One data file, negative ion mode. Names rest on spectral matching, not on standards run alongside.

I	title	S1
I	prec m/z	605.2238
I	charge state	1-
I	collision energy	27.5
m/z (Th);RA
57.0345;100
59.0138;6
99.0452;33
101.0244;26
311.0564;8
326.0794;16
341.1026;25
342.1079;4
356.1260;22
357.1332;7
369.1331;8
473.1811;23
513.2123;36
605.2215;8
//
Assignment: Likely formula C30H38O13 ([M-H]-, ion C30H37O13-). Estimated probability 0.96.
Peaks: 605.2215 C30H37O13- precursor; 513.2123 C28H33O9- (loss of C2H4O4); 473.1811 C25H29O9-; 356.1260 C20H20O6-•; 341.1026 C19H17O6-; 326.0794 C18H14O6-•; 311.0564 C17H11O6-; 101.0244 C4H5O3-; 99.0452 C5H7O2-; 59.0138 C2H3O2-; 57.0345 C3H5O-

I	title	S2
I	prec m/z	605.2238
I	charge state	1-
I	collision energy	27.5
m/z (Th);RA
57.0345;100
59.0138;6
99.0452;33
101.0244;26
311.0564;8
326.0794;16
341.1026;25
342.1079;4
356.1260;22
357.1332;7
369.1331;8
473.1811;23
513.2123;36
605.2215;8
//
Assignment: Likely formula C30H38O13 ([M-H]-, ion C30H37O13-). Estimated probability 0.96.
Peaks: 605.2215 C30H37O13- precursor; 513.2123 C28H33O9- (loss of C2H4O4); 473.1811 C25H29O9-; 356.1260 C20H20O6-•; 341.1026 C19H17O6-; 326.0794 C18H14O6-•; 311.0564 C17H11O6-; 101.0244 C4H5O3-; 99.0452 C5H7O2-; 59.0138 C2H3O2-; 57.0345 C3H5O-

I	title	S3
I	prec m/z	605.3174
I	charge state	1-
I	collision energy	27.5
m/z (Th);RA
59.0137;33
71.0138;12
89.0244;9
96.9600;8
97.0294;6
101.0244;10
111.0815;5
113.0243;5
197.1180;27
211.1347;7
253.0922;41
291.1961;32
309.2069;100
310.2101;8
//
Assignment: Ion formula C29H49O13-; adduct and structure open. Estimated probability 0.97.
Peaks: 309.2069 C18H29O4-; 291.1961 C18H27O3-; 253.0922 C9H17O8-; 211.1347 C12H19O3-; 197.1180 C11H17O3-; 113.0243 C5H5O3-; 111.0815 C7H11O-; 101.0244 C4H5O3-; 97.0294 C5H5O2-; 89.0244 C3H5O3-; 71.0138 C3H3O2-; 59.0137 C2H3O2-

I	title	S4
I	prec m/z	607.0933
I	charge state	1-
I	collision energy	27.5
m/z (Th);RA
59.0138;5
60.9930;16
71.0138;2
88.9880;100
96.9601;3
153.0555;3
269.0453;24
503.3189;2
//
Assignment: C26H23O17- fits the precursor and fragments; [M-H]- of C26H24O17. Structure not assigned.
Peaks: 269.0453 C15H9O5-; 88.9880 C2HO4-; 60.9930 CHO3-; 59.0138 C2H3O2-

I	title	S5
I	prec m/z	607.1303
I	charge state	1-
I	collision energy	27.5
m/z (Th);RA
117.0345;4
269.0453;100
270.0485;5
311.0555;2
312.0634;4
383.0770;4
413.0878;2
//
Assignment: Likely formula C27H28O16 ([M-H]-, ion C27H27O16-). Class: Flavonoids. Estimated probability 0.98.
Peaks: 269.0453 C15H9O5-

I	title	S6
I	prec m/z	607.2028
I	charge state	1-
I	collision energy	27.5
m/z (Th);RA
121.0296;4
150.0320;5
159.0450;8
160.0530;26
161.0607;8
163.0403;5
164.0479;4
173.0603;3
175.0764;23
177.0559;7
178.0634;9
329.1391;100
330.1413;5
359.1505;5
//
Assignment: Likely formula C29H36O14 ([M-H]-, ion C29H35O14-). Estimated probability 0.86.
Peaks: 359.1505 C20H23O6-; 329.1391 C19H21O5-; 177.0559 C10H9O3-; 175.0764 C11H11O2-; 163.0403 C9H7O3-; 161.0607 C10H9O2-; 160.0530 C10H8O2-•; 159.0450 C10H7O2-
Structure candidates for C29H36O14 [M-H]-, most likely first: COc1cc(C2OCC(Cc3ccc(OC4OC(COC(=O)CC(=O)O)C(O)C(O)C4O)c(OC)c3)C2CO)ccc1O (in silico) 0.07; COc1cc(CC2COC(c3ccc(OC4OC(COC(=O)CC(=O)O)C(O)C(O)C4O)c(OC)c3)C2CO)ccc1O (in silico) 0.04; not listed 0.89

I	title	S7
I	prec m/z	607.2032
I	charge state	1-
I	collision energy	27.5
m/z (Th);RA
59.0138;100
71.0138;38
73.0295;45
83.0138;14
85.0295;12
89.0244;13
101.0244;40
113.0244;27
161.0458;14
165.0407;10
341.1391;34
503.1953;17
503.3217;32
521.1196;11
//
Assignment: Likely formula C29H36O14 ([M-H]-, ion C29H35O14-). Estimated probability 0.95.
Peaks: 341.1391 C20H21O5-; 165.0407 C5H9O6-; 161.0458 C6H9O5-; 113.0244 C5H5O3-; 101.0244 C4H5O3-; 89.0244 C3H5O3-; 85.0295 C4H5O2-; 83.0138 C4H3O2-; 73.0295 C3H5O2-; 71.0138 C3H3O2-; 59.0138 C2H3O2-

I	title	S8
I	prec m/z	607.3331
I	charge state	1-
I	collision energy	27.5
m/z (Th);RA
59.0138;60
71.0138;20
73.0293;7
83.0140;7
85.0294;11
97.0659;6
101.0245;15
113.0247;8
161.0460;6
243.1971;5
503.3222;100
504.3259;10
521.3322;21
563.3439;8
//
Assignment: Likely formula C29H52O13 ([M-H]-, ion C29H51O13-). Estimated probability 0.92.
Peaks: 563.3439 C28H51O11- (loss of CO2); 521.3322 C26H49O10- (loss of C3H2O3); 503.3222 C26H47O9-; 243.1971 C14H27O3-; 161.0460 C6H9O5-; 113.0247 C5H5O3-; 101.0245 C4H5O3-; 97.0659 C6H9O-; 85.0294 C4H5O2-; 83.0140 C4H3O2-; 73.0293 C3H5O2-; 71.0138 C3H3O2-; 59.0138 C2H3O2-

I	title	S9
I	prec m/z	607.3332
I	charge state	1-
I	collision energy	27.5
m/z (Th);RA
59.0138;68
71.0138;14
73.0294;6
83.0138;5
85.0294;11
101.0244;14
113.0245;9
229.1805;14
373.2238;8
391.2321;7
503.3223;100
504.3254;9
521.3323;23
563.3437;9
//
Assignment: Likely formula C29H52O13 ([M-H]-, ion C29H51O13-). Estimated probability 0.93.
Peaks: 563.3437 C28H51O11- (loss of CO2); 521.3323 C26H49O10- (loss of C3H2O3); 503.3223 C26H47O9-; 373.2238 C19H33O7-; 229.1805 C13H25O3-; 113.0245 C5H5O3-; 101.0244 C4H5O3-; 85.0294 C4H5O2-; 83.0138 C4H3O2-; 73.0294 C3H5O2-; 71.0138 C3H3O2-; 59.0138 C2H3O2-

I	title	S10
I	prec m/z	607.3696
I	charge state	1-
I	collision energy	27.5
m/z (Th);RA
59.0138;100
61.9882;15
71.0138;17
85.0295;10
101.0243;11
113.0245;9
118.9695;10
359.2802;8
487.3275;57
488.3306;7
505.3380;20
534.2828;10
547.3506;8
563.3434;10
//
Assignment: Ion formula C30H55O12-; adduct and structure open. Estimated probability 0.97.
Peaks: 563.3434 C28H51O11- (loss of C2H4O); 547.3506 C28H51O10- (loss of C2H4O2); 505.3380 C26H49O9-; 487.3275 C26H47O8-; 359.2802 C20H39O5-; 113.0245 C5H5O3-; 101.0243 C4H5O3-; 85.0295 C4H5O2-; 71.0138 C3H3O2-; 59.0138 C2H3O2-

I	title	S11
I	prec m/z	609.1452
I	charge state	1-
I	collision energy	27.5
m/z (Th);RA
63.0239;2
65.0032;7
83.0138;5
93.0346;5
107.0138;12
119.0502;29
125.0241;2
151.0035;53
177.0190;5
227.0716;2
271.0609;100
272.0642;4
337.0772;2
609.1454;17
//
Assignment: Likely formula C27H30O16 ([M-H]-, ion C27H29O16-). Estimated probability 0.97.
Peaks: 609.1454 C27H29O16- precursor; 271.0609 C15H11O5-; 177.0190 C9H5O4-; 119.0502 C8H7O-; 93.0346 C6H5O-; 83.0138 C4H3O2-; 65.0032 C4HO-

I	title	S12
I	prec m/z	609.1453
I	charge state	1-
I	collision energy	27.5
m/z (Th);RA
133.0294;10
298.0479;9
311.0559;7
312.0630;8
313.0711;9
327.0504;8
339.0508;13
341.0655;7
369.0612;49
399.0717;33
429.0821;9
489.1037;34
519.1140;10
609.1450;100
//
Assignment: Tentative: Luteolin 6-C-glucoside 8-C-arabinoside (C27H30O16, [M-H]-), O=c1cc(-c2ccc(O)c(O)c2)oc2c(C3OC(CO)C(O)C(O)C3O)c(O)c(C3OC(CO)C(O)C(O)C3O)c(O)c12, or a close isomer. Compound class: Phenylpropanoids and polyketides / Flavonoids.
Peaks: 609.1450 C27H29O16- precursor; 489.1037 C23H21O12-; 399.0717 C20H15O9-; 369.0612 C19H13O8-; 339.0508 C18H11O7-; 327.0504 C17H11O7-; 313.0711 C17H13O6-; 298.0479 C16H10O6-•

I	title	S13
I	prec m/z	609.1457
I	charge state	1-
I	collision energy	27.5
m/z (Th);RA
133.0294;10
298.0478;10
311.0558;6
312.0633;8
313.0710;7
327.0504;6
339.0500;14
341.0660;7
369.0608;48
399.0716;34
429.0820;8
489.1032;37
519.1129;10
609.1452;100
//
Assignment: [M-H]- of C27H30O16. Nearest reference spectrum Luteolin 6-C-glucoside 8-C-arabinoside, OC1C(c2c(O)c(C3OC(CO)C(O)C(O)C3O)c(O)c3c(=O)cc(-c4ccc(O)c(O)c4)oc23)OC(CO)C(O)C1O; the fit is partial, so an isomer is as likely.
Peaks: 609.1452 C27H29O16- precursor; 519.1129 C24H23O13- (loss of C3H6O3); 489.1032 C23H21O12-; 429.0820 C21H17O10-; 399.0716 C20H15O9-; 369.0608 C19H13O8-; 341.0660 C18H13O7-; 313.0710 C17H13O6-; 312.0633 C17H12O6-•; 311.0558 C17H11O6-; 298.0478 C16H10O6-•

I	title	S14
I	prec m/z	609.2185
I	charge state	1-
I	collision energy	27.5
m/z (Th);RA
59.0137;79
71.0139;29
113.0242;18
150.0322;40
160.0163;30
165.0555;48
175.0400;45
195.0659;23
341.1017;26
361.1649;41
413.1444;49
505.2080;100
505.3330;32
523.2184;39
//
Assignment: Ion formula C29H37O14-; adduct and structure open. Estimated probability 0.98.
Peaks: 523.2184 C26H35O11- (loss of C3H2O3); 505.2080 C26H33O10-; 413.1444 C19H25O10-; 361.1649 C20H25O6-; 195.0659 C10H11O4-; 175.0400 C10H7O3-; 165.0555 C9H9O3-; 150.0322 C8H6O3-•; 113.0242 C5H5O3-; 71.0139 C3H3O2-; 59.0137 C2H3O2-

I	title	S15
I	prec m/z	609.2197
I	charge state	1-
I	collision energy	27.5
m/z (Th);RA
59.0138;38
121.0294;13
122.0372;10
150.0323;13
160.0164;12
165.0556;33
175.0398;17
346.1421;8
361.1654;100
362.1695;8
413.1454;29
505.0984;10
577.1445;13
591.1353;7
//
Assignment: Likely formula C29H38O14 ([M-H]-, ion C29H37O14-). Estimated probability 0.83.
Peaks: 413.1454 C19H25O10-; 361.1654 C20H25O6-; 175.0398 C10H7O3-; 165.0556 C9H9O3-; 150.0323 C8H6O3-•; 122.0372 C7H6O2-•; 121.0294 C7H5O2-; 59.0138 C2H3O2-

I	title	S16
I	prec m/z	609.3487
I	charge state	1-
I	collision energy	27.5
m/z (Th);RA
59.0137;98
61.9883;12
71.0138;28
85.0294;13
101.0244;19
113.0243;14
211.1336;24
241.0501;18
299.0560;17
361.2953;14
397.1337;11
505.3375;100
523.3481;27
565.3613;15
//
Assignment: Ion formula C29H53O13-; adduct and structure open. Estimated probability 0.95.
Peaks: 565.3613 C28H53O11- (loss of CO2); 523.3481 C26H51O10- (loss of C3H2O3); 505.3375 C26H49O9-; 361.2953 C20H41O5-; 299.0560 C16H11O6-; 241.0501 C14H9O4-; 211.1336 C12H19O3-; 113.0243 C5H5O3-; 101.0244 C4H5O3-; 85.0294 C4H5O2-; 71.0138 C3H3O2-; 59.0137 C2H3O2-

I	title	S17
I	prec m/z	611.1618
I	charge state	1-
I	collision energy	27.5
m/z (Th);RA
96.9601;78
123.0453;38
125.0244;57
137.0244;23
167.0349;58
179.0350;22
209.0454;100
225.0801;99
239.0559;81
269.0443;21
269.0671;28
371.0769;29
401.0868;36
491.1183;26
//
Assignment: Ion formula C27H31O16-; adduct and structure open. Estimated probability 1.00.
Peaks: 491.1183 C23H23O12-; 401.0868 C20H17O9-; 371.0769 C19H15O8-; 269.0671 C12H13O7-; 239.0559 C11H11O6-; 209.0454 C10H9O5-; 179.0350 C9H7O4-; 167.0349 C8H7O4-; 137.0244 C7H5O3-; 125.0244 C6H5O3-; 123.0453 C7H7O2-

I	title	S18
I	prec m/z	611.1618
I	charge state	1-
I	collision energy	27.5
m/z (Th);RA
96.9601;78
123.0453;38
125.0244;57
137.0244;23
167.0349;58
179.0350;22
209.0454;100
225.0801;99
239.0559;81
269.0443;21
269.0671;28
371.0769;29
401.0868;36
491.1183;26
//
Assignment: Ion formula C27H31O16-; adduct and structure open. Estimated probability 1.00.
Peaks: 491.1183 C23H23O12-; 401.0868 C20H17O9-; 371.0769 C19H15O8-; 269.0671 C12H13O7-; 239.0559 C11H11O6-; 209.0454 C10H9O5-; 179.0350 C9H7O4-; 167.0349 C8H7O4-; 137.0244 C7H5O3-; 125.0244 C6H5O3-; 123.0453 C7H7O2-

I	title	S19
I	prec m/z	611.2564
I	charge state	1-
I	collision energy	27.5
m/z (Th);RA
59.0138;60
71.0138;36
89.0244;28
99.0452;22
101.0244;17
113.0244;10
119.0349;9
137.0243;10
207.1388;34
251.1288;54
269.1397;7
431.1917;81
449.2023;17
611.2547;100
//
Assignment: Ion formula C26H43O16-; adduct and structure open. Estimated probability 0.98.
Peaks: 611.2547 C26H43O16- precursor; 449.2023 C20H33O11-; 431.1917 C20H31O10-; 269.1397 C14H21O5-; 251.1288 C14H19O4-; 207.1388 C13H19O2-; 137.0243 C7H5O3-; 119.0349 C4H7O4-; 113.0244 C5H5O3-; 101.0244 C4H5O3-; 99.0452 C5H7O2-; 89.0244 C3H5O3-; 71.0138 C3H3O2-; 59.0138 C2H3O2-

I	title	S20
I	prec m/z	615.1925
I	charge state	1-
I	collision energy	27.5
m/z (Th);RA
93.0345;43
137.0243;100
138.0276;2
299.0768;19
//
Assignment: Likely formula C27H36O16 ([M-H]-, ion C27H35O16-). Estimated probability 0.86.
Peaks: 299.0768 C13H15O8-; 137.0243 C7H5O3-; 93.0345 C6H5O-

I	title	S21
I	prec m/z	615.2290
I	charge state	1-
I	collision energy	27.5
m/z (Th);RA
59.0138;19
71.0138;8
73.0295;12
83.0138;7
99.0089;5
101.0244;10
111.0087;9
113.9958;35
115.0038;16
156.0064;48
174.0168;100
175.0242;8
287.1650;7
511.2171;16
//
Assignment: Best ion formula, uncertain: C28H39O15-. Estimated probability 0.77.
Peaks: 511.2171 C25H35O11-; 287.1650 C18H23O3-; 175.0242 C6H7O6-; 174.0168 C6H6O6-•; 156.0064 C6H4O5-•; 115.0038 C4H3O4-; 113.9958 C4H2O4-•; 111.0087 C5H3O3-; 101.0244 C4H5O3-; 99.0089 C4H3O3-; 83.0138 C4H3O2-; 73.0295 C3H5O2-; 71.0138 C3H3O2-; 59.0138 C2H3O2-

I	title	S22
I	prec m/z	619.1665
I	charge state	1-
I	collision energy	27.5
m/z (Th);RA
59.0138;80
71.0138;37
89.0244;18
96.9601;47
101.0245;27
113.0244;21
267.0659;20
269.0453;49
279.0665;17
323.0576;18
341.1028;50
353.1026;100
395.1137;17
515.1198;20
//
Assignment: Likely formula C29H32O15 ([M-H]-, ion C29H31O15-). Estimated probability 0.94.
Peaks: 515.1198 C25H23O12-; 395.1137 C22H19O7-; 353.1026 C20H17O6-; 341.1028 C19H17O6-; 323.0576 C18H11O6-; 279.0665 C17H11O4-; 269.0453 C15H9O5-; 267.0659 C16H11O4-; 113.0244 C5H5O3-; 101.0245 C4H5O3-; 89.0244 C3H5O3-; 71.0138 C3H3O2-; 59.0138 C2H3O2-

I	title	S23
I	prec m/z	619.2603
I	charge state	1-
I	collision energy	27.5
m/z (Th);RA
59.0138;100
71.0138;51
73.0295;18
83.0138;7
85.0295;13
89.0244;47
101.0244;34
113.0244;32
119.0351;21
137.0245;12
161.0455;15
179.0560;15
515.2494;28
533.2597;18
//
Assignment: Ion formula C28H43O15-; adduct and structure open. Estimated probability 0.99.
Peaks: 533.2597 C25H41O12- (loss of C3H2O3); 515.2494 C25H39O11-; 179.0560 C6H11O6-; 161.0455 C6H9O5-; 137.0245 C7H5O3-; 119.0351 C4H7O4-; 113.0244 C5H5O3-; 101.0244 C4H5O3-; 89.0244 C3H5O3-; 85.0295 C4H5O2-; 83.0138 C4H3O2-; 73.0295 C3H5O2-; 71.0138 C3H3O2-; 59.0138 C2H3O2-

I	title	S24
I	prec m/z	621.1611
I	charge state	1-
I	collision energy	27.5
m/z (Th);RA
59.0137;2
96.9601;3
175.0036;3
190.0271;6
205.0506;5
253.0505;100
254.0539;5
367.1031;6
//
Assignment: Likely formula C32H30O13 ([M-H]-, ion C32H29O13-). Estimated probability 0.97.
Peaks: 367.1031 C17H19O9-; 253.0505 C15H9O4-; 205.0506 C11H9O4-

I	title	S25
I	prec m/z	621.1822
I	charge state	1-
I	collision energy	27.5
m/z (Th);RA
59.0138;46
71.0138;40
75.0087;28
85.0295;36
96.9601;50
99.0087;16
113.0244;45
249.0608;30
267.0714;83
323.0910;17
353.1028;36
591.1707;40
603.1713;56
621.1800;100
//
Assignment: Likely formula C29H34O15 ([M-H]-, ion C29H33O15-). Estimated probability 0.98.
Peaks: 621.1800 C29H33O15- precursor; 603.1713 C29H31O14- (loss of H2O); 591.1707 C28H31O14- (loss of CH2O); 353.1028 C20H17O6-; 267.0714 C9H15O9-; 113.0244 C5H5O3-; 99.0087 C4H3O3-; 85.0295 C4H5O2-; 75.0087 C2H3O3-; 71.0138 C3H3O2-; 59.0138 C2H3O2-
Structure candidates for C29H34O15 [M-H]-, most likely first: COc1cc(C2Oc3c(OC)cc(C=CC(=O)OCC(O)COC4OC(C(=O)O)C(O)C(O)C4O)cc3C2CO)ccc1O (in silico) 0.13; not listed 0.87

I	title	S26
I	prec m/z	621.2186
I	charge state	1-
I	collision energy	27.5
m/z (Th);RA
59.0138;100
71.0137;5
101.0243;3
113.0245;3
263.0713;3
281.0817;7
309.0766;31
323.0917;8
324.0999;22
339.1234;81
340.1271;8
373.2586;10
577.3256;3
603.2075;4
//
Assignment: Ion formula C30H37O14-; adduct and structure open. Estimated probability 0.93.
Peaks: 339.1234 C20H19O5-; 324.0999 C19H16O5-•; 323.0917 C19H15O5-; 309.0766 C18H13O5-; 281.0817 C17H13O4-; 71.0137 C3H3O2-; 59.0138 C2H3O2-

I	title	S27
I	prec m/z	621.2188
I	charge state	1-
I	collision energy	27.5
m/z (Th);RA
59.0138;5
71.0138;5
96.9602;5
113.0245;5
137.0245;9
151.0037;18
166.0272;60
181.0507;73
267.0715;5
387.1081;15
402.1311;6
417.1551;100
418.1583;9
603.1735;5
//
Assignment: Likely formula C30H38O14 ([M-H]-, ion C30H37O14-). Class: Lignan glycosides. Estimated probability 0.99.
Peaks: 417.1551 C22H25O8-; 387.1081 C20H19O8-; 267.0715 C9H15O9-; 181.0507 C9H9O4-; 166.0272 C8H6O4-•; 137.0245 C7H5O3-; 113.0245 C5H5O3-; 71.0138 C3H3O2-; 59.0138 C2H3O2-
Structure candidates for C30H38O14 [M-H]-, most likely first: COc1cc(C2OCC3C(c4cc(OC)c(OC5OC(COC(C)=O)C(O)C(O)C5O)c(OC)c4)OCC23)cc(OC)c1O 0.26; not listed 0.74

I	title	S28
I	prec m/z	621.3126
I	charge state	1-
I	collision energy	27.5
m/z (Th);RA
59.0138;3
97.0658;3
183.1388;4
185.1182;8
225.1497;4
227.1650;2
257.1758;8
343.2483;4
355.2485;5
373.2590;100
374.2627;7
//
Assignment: Best ion formula, uncertain: C29H49O14-. Estimated probability 0.73.
Peaks: 373.2590 C20H37O6-; 355.2485 C20H35O5-; 343.2483 C19H35O5-; 257.1758 C14H25O4-; 225.1497 C13H21O3-; 185.1182 C10H17O3-

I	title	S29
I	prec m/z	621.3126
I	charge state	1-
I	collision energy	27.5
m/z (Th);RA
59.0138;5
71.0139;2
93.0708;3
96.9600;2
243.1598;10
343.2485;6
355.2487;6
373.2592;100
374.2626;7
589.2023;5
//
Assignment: Best ion formula, uncertain: C29H49O14-. Estimated probability 0.73.
Peaks: 373.2592 C20H37O6-; 355.2487 C20H35O5-; 343.2485 C19H35O5-; 243.1598 C13H23O4-; 59.0138 C2H3O2-

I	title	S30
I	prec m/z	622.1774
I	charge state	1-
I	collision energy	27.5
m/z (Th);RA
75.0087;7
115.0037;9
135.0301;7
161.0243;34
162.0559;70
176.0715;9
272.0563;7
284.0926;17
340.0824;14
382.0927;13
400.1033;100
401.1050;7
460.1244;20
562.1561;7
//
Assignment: Best ion formula, uncertain: C28H32NO15-. Estimated probability 0.80.
Peaks: 562.1561 C26H28NO13- (loss of C2H4O2); 460.1244 C22H22NO10-; 400.1033 C20H18NO8-; 382.0927 C20H16NO7-; 340.0824 C18H14NO6-; 284.0926 C16H14NO4-; 272.0563 C14H10NO5-; 176.0715 C10H10NO2-; 162.0559 C9H8NO2-; 161.0243 C9H5O3-; 135.0301 C4H7O5-; 115.0037 C4H3O4-; 75.0087 C2H3O3-

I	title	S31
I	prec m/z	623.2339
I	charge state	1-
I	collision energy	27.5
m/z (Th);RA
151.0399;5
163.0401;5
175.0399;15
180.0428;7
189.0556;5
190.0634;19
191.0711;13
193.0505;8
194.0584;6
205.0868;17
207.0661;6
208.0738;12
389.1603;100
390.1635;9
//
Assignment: Likely formula C30H40O14 ([M-H]-, ion C30H39O14-). Estimated probability 0.95.
Peaks: 389.1603 C21H25O7-; 208.0738 C11H12O4-•; 207.0661 C11H11O4-; 205.0868 C12H13O3-; 193.0505 C10H9O4-; 191.0711 C11H11O3-; 190.0634 C11H10O3-•; 189.0556 C11H9O3-; 175.0399 C10H7O3-; 163.0401 C9H7O3-; 151.0399 C8H7O3-

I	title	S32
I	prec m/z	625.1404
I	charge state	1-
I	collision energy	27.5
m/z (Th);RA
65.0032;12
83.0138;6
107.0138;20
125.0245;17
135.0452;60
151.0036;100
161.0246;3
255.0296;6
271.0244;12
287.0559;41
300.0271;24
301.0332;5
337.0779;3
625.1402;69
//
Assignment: Likely formula C27H30O17 ([M-H]-, ion C27H29O17-). Estimated probability 0.97.
Peaks: 625.1402 C27H29O17- precursor; 300.0271 C15H8O7-•; 287.0559 C15H11O6-; 135.0452 C8H7O2-; 125.0245 C6H5O3-; 83.0138 C4H3O2-; 65.0032 C4HO-

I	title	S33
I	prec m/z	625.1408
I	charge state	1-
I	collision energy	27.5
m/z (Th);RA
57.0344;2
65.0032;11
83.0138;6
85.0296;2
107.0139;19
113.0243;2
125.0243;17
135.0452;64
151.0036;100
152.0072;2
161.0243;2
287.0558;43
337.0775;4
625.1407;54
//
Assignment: Likely formula C27H30O17 ([M-H]-, ion C27H29O17-). Class: Flavonoids. Estimated probability 0.99.
Peaks: 625.1407 C27H29O17- precursor; 287.0558 C15H11O6-; 135.0452 C8H7O2-; 125.0243 C6H5O3-; 83.0138 C4H3O2-; 65.0032 C4HO-

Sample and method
Source given for the study: Erythrina variegata
Acquired on: Q Exactive
Title: Reference metabolome of Erythrina variegata, several tissues, redundant spectra removed
